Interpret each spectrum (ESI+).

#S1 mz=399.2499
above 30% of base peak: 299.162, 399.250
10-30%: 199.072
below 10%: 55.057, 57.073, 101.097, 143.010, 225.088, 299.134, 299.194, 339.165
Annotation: Neutral formula C18H39O7P ([M+H]+); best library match Tri(butoxyethyl)phosphate, SMILES CCCCOCCOP(=O)(OCCOCCCC)OCCOCCCC. Compound class: Organic phosphoric acids and derivatives. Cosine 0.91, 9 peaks. Retention time: 1.3 min.

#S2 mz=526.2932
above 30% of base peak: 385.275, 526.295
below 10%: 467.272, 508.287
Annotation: Lipid: LPE 22:6 (C27H44NO7P, [M+H]+). The chain is known only by its carbons and double bonds. Retention time: 1.3 min.

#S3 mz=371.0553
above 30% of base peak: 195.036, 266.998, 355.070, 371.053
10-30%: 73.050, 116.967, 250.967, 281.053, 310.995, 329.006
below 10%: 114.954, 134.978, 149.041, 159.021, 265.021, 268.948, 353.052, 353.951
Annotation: Unassigned. Retention time: 1.4 min.

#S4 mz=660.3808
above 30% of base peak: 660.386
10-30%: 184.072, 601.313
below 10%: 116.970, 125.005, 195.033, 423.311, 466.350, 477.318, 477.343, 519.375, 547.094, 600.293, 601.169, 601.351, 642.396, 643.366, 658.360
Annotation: Unknown. Retention time: 1.7 min.

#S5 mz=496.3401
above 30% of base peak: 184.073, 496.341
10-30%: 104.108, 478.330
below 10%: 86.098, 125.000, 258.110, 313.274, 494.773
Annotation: Lipid: LPC 16:0 (C24H50NO7P, [M+H]+). The spectrum gives chain length, not branching or attachment site. Retention time: 1.7 min.

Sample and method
Sample origin: Rattus norvegicus
Study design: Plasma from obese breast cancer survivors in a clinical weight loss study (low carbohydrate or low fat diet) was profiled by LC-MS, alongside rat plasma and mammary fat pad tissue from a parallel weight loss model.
Material: mammary gland fat pad
Method: QTOF positive mode
Study: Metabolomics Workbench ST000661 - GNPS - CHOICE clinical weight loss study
